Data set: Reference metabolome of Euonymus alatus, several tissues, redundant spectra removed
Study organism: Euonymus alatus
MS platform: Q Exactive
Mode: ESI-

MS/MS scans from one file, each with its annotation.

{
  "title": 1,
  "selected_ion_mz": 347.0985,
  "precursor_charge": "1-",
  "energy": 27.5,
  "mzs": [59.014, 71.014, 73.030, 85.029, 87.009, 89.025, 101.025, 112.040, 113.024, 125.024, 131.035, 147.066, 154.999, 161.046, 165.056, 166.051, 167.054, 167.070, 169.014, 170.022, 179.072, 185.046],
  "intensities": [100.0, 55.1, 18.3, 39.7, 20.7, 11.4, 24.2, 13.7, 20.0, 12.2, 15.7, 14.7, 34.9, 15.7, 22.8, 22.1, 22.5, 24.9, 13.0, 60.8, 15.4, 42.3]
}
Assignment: C14H19O10-; most likely C14H20O10 as [M-H]-. No structure assigned. Estimated probability 0.98.
Candidates for C14H20O10 [M-H]-, with the chance of each: COc1cc(O)c(OC2OC(CO)C(O)C(O)C2O)c(OC)c1O (in silico), p=0.09; COc1c(O)cc(OC2OC(CO)C(O)C(O)C2O)c(O)c1OC (in silico), p=0.03; none of these, p=0.88
Peaks: 185.046 C8H9O5-; 179.072 C10H11O3-; 170.022 C7H6O5-•; 169.014 C7H5O5-; 165.056 C9H9O3-; 161.046 C6H9O5-; 147.066 C6H11O4-; 131.035 C5H7O4-; 125.024 C6H5O3-; 113.024 C5H5O3-; 101.025 C4H5O3-; 89.025 C3H5O3-; 87.009 C3H3O3-; 85.029 C4H5O2-; 73.030 C3H5O2-; 71.014 C3H3O2-; 59.014 C2H3O2-

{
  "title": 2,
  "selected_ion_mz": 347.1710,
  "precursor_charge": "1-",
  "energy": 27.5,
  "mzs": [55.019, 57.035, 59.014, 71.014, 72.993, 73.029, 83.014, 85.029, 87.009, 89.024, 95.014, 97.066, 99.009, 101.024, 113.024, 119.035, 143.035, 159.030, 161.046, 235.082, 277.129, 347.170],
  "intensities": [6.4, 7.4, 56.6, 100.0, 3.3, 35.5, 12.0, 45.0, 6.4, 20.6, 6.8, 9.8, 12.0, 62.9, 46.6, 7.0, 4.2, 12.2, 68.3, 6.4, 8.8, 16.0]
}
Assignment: C16H27O8-; most likely C16H28O8 as [M-H]-. No structure assigned. Estimated probability 0.94.
Peaks: 347.170 C16H27O8- (precursor); 235.082 C9H15O7-; 161.046 C6H9O5-; 159.030 C6H7O5-; 143.035 C6H7O4-; 119.035 C4H7O4-; 113.024 C5H5O3-; 101.024 C4H5O3-; 99.009 C4H3O3-; 97.066 C6H9O-; 95.014 C5H3O2-; 89.024 C3H5O3-; 87.009 C3H3O3-; 85.029 C4H5O2-; 83.014 C4H3O2-; 73.029 C3H5O2-; 71.014 C3H3O2-; 59.014 C2H3O2-; 57.035 C3H5O-; 55.019 C3H3O-

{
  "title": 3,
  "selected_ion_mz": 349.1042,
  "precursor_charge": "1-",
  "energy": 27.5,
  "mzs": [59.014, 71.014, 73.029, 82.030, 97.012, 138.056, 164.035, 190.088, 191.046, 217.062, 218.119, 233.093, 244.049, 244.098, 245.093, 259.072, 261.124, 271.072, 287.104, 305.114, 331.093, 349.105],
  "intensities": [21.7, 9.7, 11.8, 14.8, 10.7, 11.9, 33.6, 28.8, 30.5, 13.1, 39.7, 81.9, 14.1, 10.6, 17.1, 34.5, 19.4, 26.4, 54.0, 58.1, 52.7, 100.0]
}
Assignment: Composition C16H17N2O7-; not identified further. Estimated probability 0.99.
Peaks: 349.105 C16H17N2O7- (precursor); 305.114 C15H17N2O5- loss of CO2; 287.104 C15H15N2O4- loss of CH2O3; 271.072 C14H11N2O4- loss of C2H6O3; 261.124 C14H17N2O3- loss of C2O4; 259.072 C13H11N2O4- loss of C3H6O3; 245.093 C13H13N2O3-; 244.098 C14H14NO3-; 244.049 C12H8N2O4-•; 233.093 C12H13N2O3-; 218.119 C13H16NO2-; 217.062 C11H9N2O3-; 191.046 C9H7N2O3-; 190.088 C11H12NO2-; 164.035 C8H6NO3-; 138.056 C7H8NO2-; 82.030 C4H4NO-; 73.029 C3H5O2-; 71.014 C3H3O2-; 59.014 C2H3O2-

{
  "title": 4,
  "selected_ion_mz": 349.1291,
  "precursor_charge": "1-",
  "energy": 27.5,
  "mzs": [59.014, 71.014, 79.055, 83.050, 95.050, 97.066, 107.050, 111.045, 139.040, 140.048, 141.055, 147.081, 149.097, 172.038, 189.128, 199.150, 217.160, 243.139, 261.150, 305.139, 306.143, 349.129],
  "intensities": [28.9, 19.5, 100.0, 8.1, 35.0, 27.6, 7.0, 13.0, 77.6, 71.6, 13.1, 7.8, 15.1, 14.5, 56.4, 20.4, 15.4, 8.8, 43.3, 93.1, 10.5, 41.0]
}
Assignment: C18H21O7-; most likely C18H22O7 as [M-H]-. No structure assigned. Estimated probability 0.82.
Peaks: 349.129 C18H21O7- (precursor); 305.139 C17H21O5- loss of CO2; 261.150 C16H21O3- loss of C2O4; 243.139 C16H19O2-; 217.160 C15H21O-; 199.150 C15H19-; 189.128 C13H17O-; 172.038 C7H8O5-•; 149.097 C10H13O-; 147.081 C10H11O-; 141.055 C7H9O3-; 140.048 C7H8O3-•; 139.040 C7H7O3-; 111.045 C6H7O2-; 107.050 C7H7O-; 97.066 C6H9O-; 95.050 C6H7O-; 83.050 C5H7O-; 79.055 C6H7-; 71.014 C3H3O2-; 59.014 C2H3O2-

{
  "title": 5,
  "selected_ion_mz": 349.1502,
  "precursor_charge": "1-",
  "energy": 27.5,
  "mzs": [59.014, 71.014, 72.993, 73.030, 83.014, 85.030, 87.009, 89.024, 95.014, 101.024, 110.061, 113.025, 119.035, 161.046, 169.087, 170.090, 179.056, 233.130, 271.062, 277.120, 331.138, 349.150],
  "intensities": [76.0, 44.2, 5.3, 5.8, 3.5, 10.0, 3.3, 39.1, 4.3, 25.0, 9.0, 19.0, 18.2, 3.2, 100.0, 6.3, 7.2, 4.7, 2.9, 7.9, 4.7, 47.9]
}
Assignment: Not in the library, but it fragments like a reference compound (CC1=C(COC2OC(CO)C(O)C(O)C2O)C(C(CO)C(=O)O)CC1) offset by -12.0000 = -C. 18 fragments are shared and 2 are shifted. Ion C15H25O9-, neutral C15H26O9. The link is tentative.
Peaks: 349.150 C15H25O9- (precursor); 179.056 C6H11O6-; 169.087 C9H13O3-; 161.046 C6H9O5-; 119.035 C4H7O4-; 113.025 C5H5O3-; 101.024 C4H5O3-; 95.014 C5H3O2-; 89.024 C3H5O3-; 87.009 C3H3O3-; 85.030 C4H5O2-; 83.014 C4H3O2-; 73.030 C3H5O2-; 72.993 C2HO3-; 71.014 C3H3O2-; 59.014 C2H3O2-

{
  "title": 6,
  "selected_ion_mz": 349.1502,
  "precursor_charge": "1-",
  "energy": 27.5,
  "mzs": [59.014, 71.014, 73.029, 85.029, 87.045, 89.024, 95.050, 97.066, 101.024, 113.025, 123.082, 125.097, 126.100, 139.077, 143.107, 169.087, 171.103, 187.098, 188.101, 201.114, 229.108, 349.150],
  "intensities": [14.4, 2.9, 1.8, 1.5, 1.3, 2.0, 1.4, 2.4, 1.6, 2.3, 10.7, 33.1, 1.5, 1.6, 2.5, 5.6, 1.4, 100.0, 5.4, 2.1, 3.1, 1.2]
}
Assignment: Composition C15H25O9-; not identified further. Class: Fatty Acyls. Estimated probability 1.00.
Peaks: 349.150 C15H25O9- (precursor); 187.098 C9H15O4-; 169.087 C9H13O3-; 125.097 C8H13O-; 123.082 C8H11O-; 59.014 C2H3O2-

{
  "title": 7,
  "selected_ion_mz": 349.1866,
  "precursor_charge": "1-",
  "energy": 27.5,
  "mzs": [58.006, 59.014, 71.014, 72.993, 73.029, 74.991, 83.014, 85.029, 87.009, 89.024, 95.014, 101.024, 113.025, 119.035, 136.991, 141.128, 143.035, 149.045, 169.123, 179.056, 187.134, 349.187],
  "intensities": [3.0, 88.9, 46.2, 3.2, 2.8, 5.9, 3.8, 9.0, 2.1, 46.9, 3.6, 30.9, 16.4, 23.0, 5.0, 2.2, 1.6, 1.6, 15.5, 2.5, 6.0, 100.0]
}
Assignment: C16H29O8-; most likely C16H30O8 as [M-H]-. No structure assigned. Estimated probability 0.94.
Peaks: 349.187 C16H29O8- (precursor); 187.134 C10H19O3-; 169.123 C10H17O2-; 119.035 C4H7O4-; 113.025 C5H5O3-; 101.024 C4H5O3-; 95.014 C5H3O2-; 89.024 C3H5O3-; 85.029 C4H5O2-; 83.014 C4H3O2-; 71.014 C3H3O2-; 59.014 C2H3O2-

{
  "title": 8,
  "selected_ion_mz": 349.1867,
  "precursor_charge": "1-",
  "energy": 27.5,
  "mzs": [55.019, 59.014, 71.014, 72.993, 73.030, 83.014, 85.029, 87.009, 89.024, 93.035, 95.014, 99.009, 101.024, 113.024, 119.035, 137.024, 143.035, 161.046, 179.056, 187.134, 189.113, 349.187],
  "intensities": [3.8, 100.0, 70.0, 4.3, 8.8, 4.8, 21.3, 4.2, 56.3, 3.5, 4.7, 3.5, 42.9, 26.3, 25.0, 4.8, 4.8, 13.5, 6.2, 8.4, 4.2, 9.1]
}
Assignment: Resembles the [M-H]- spectrum of 2-(6-hydroxy-2,6-dimethylocta-2,7-dienoxy)-6-(hydroxymethyl)oxane-3,4,5-triol (C=CC(C)(O)CCC=C(C)COC1OC(CO)C(O)C(O)C1O, m/z 331.1762); the precursor differs by +H2O. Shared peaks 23, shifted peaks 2. That gives C16H29O8-. Probably water added: a hydrated form, or a less dehydrated ion of the same compound; the site is not known.
Peaks: 349.187 C16H29O8- (precursor); 187.134 C10H19O3-; 161.046 C6H9O5-; 143.035 C6H7O4-; 119.035 C4H7O4-; 113.024 C5H5O3-; 101.024 C4H5O3-; 99.009 C4H3O3-; 95.014 C5H3O2-; 89.024 C3H5O3-; 87.009 C3H3O3-; 85.029 C4H5O2-; 83.014 C4H3O2-; 73.030 C3H5O2-; 72.993 C2HO3-; 71.014 C3H3O2-; 59.014 C2H3O2-; 55.019 C3H3O-

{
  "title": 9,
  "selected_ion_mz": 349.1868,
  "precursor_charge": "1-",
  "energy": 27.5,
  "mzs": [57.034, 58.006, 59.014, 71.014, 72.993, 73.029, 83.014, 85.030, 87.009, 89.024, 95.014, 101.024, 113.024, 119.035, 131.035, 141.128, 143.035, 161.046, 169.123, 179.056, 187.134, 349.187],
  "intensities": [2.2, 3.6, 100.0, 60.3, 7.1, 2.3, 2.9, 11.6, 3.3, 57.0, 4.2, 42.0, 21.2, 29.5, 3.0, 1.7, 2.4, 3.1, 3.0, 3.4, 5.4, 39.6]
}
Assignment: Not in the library, but it fragments like 2-(6-hydroxy-2,6-dimethylocta-2,7-dienoxy)-6-(hydroxymethyl)oxane-3,4,5-triol (C=CC(C)(O)CCC=C(C)COC1OC(CO)C(O)C(O)C1O) offset by +18.0106 = +H2O. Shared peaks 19, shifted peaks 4. Ion formula C16H29O8-. Probably water added: a hydrated form, or a less dehydrated ion of the same compound; the site is not known.
Peaks: 349.187 C16H29O8- (precursor); 187.134 C10H19O3-; 169.123 C10H17O2-; 161.046 C6H9O5-; 143.035 C6H7O4-; 131.035 C5H7O4-; 119.035 C4H7O4-; 113.024 C5H5O3-; 101.024 C4H5O3-; 95.014 C5H3O2-; 89.024 C3H5O3-; 87.009 C3H3O3-; 85.030 C4H5O2-; 83.014 C4H3O2-; 73.029 C3H5O2-; 72.993 C2HO3-; 71.014 C3H3O2-; 59.014 C2H3O2-; 57.034 C3H5O-

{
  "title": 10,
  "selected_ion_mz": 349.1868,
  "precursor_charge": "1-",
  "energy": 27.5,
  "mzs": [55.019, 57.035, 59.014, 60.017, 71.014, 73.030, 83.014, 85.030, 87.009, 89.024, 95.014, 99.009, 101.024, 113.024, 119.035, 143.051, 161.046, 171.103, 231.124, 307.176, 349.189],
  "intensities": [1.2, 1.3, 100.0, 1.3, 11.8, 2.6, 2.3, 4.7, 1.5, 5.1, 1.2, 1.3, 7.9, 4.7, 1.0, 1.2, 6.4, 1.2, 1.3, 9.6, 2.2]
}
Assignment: Composition C16H29O8-; not identified further. Class: Fatty Acyls. Estimated probability 1.00.
Peaks: 349.189 C16H29O8- (precursor); 161.046 C6H9O5-; 113.024 C5H5O3-; 101.024 C4H5O3-; 89.024 C3H5O3-; 85.030 C4H5O2-; 71.014 C3H3O2-; 59.014 C2H3O2-

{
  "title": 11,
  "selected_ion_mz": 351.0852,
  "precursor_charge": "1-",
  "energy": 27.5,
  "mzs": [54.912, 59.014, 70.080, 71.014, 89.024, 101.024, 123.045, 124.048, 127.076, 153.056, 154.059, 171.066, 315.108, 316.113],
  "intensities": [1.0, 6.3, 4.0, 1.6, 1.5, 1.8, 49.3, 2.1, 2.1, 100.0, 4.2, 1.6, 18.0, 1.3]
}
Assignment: C14H20ClO8-; most likely C14H20O8 as [M+Cl]-. No structure assigned. Estimated probability 0.99.
Candidates for C14H20O8 [M+Cl]-, with the chance of each: 2-Hydroxy-4-(2-hydroxyethyl)phenyl-beta-D-glucopyranoside, OCCc1ccc(OC2OC(CO)C(O)C(O)C2O)c(O)c1, p=0.19; Cimidahurinine, OCCc1ccc(O)c(OC2OC(CO)C(O)C(O)C2O)c1, p=0.06; Hydroxytyrosol 1-O-glucoside, OCC1OC(OCCc2ccc(O)c(O)c2)C(O)C(O)C1O, p=0.06; OCCc1ccc(OC2C(O)OC(CO)C(O)C2O)c(O)c1, p=0.03; Grevilloside G, OCCc1cc(O)cc(OC2OC(CO)C(O)C(O)C2O)c1, p=0.03; none of these, p=0.63
Peaks: 315.108 C14H19O8- loss of HCl; 153.056 C8H9O3-; 123.045 C7H7O2-; 59.014 C2H3O2-

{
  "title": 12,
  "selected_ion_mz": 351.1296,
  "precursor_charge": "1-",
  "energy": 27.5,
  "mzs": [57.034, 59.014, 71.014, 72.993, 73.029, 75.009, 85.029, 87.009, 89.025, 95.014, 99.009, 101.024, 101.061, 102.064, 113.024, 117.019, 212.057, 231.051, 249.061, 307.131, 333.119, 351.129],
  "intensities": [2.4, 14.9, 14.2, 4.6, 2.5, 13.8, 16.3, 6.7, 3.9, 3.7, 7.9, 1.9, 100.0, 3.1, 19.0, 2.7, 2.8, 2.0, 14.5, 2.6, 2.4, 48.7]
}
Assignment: C14H23O10-; most likely C14H24O10 as [M-H]-. No structure assigned. Estimated probability 0.99.
Peaks: 351.129 C14H23O10- (precursor); 249.061 C9H13O8-; 113.024 C5H5O3-; 101.061 C5H9O2-; 99.009 C4H3O3-; 87.009 C3H3O3-; 85.029 C4H5O2-; 75.009 C2H3O3-; 72.993 C2HO3-; 71.014 C3H3O2-; 59.014 C2H3O2-
